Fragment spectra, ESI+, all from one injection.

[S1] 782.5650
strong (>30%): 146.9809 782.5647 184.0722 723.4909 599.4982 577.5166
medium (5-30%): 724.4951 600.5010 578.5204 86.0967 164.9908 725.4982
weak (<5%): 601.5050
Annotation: Ion C42H82NNaO8P+, likely [M+Na]+ of C42H82NO8P; structure open. Class: Glycerophospholipids. Confidence 0.96. It comes off at 500 s.
Peaks: 782.5647 = C42H82NNaO8P+ precursor | 723.4909 = C39H73NaO8P+ (loss of C3H9N) | 577.5166 = C35H70NaO4+ | 184.0722 = C9H12O4+• | 146.9809 = C2H5NaO4P+ | 86.0967 = C5H12N+

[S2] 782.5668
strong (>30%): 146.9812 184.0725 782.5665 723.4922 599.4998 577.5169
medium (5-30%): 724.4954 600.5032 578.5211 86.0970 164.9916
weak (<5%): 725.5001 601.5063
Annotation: Ion formula C42H82NNaO8P+; adduct and structure open. Class: Glycerophospholipids. Confidence 1.00. It comes off at 481 s.
Peaks: 782.5665 = C42H82NNaO8P+ precursor | 723.4922 = C39H73NaO8P+ (loss of C3H9N) | 599.4998 = C37H68NaO4+ (loss of C5H14NO4P) | 164.9916 = C2H7NaO5P+ | 146.9812 = C2H5NaO4P+ | 86.0970 = C5H12N+

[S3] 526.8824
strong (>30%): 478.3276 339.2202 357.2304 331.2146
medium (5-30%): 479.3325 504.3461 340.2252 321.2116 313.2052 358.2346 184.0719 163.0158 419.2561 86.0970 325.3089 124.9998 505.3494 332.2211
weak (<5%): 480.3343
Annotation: No confident match or formula. It comes off at 469 s.

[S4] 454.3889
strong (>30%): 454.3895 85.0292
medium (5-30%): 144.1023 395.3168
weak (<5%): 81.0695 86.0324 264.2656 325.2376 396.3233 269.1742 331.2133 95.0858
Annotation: Fragments are those of a acylcarnitine. Mass fits CAR 20:1, C27H51NO4, as [M+H]+. It comes off at 461 s.
Peaks: 454.3895 = C27H52NO4+ precursor | 325.2376 = C19H33O4+ (loss of C8H19N) | 269.1742 = C15H25O4+ (loss of C12H27N) | 144.1023 = C7H14NO2+ | 95.0858 = C7H11+ | 85.0292 = C4H5O2+ | 81.0695 = C6H9+

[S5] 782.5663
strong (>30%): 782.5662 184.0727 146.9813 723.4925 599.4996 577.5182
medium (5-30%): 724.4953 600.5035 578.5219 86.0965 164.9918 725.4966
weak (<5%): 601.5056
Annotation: Ion formula C42H82NNaO8P+; adduct and structure open. Class: Glycerophospholipids. Confidence 1.00. It comes off at 483 s.
Peaks: 782.5662 = C42H82NNaO8P+ precursor | 723.4925 = C39H73NaO8P+ (loss of C3H9N) | 599.4996 = C37H68NaO4+ (loss of C5H14NO4P) | 164.9918 = C2H7NaO5P+ | 146.9813 = C2H5NaO4P+ | 86.0965 = C5H12N+

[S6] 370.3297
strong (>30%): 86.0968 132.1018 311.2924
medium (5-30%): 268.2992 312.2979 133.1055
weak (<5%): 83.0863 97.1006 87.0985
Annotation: Ion C22H44NO3+, likely [M+H]+ of C22H43NO3; structure open. Confidence 0.95. It comes off at 499 s.
Peaks: 268.2992 = C18H38N+ (loss of C4H6O3) | 132.1018 = C6H14NO2+ | 97.1006 = C7H13+ | 86.0968 = C5H12N+ | 83.0863 = C6H11+
Chance of each structure for C22H43NO3 [M+H]+: Leu-C16:0, CCCCCCCCCCCCCCCC(=O)NC(CC(C)C)C(=O)O (38%) | N-Palmitoyl isoleucine, CCCCCCCCCCCCCCCC(=O)NC(C(=O)O)C(C)CC (15%) | something else (47%)

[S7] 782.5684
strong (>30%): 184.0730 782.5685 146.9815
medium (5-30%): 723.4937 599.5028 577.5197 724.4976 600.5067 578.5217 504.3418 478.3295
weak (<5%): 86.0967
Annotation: Ion formula C42H82NNaO8P+; adduct and structure open. Confidence 0.97. It comes off at 465 s.
Peaks: 782.5685 = C42H82NNaO8P+ precursor | 723.4937 = C39H73NaO8P+ (loss of C3H9N) | 599.5028 = C39H67O4+ (loss of C3H15NNaO4P) | 577.5197 = C37H69O4+ | 504.3418 = C24H52NNaO6P+ | 478.3295 = C24H49NO6P+ | 146.9815 = C2H5NaO4P+ | 86.0967 = C5H12N+

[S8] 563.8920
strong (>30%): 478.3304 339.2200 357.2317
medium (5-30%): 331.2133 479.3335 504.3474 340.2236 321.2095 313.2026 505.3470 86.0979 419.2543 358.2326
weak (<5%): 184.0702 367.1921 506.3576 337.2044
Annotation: Unassigned. It comes off at 471 s.

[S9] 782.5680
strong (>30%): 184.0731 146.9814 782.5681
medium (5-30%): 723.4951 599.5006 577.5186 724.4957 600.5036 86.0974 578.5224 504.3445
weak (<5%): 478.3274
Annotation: Ion formula C42H82NNaO8P+; adduct and structure open. Class: Glycerophospholipids. Confidence 0.97. It comes off at 466 s.
Peaks: 782.5681 = C42H82NNaO8P+ precursor | 723.4951 = C39H73NaO8P+ (loss of C3H9N) | 599.5006 = C37H68NaO4+ (loss of C5H14NO4P) | 577.5186 = C37H69O4+ | 504.3445 = C26H51NO6P+ | 146.9814 = C2H5NaO4P+

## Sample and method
Organism or sample type: Mus musculus
MS platform: impact
Study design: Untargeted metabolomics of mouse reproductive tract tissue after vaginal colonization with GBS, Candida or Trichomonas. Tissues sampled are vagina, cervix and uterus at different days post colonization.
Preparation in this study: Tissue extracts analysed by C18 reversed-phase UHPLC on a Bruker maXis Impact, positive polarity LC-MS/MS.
Treatment: GBS colonization
Material: cervix
Method: C18 RP-UHPLC positive maXis Impact
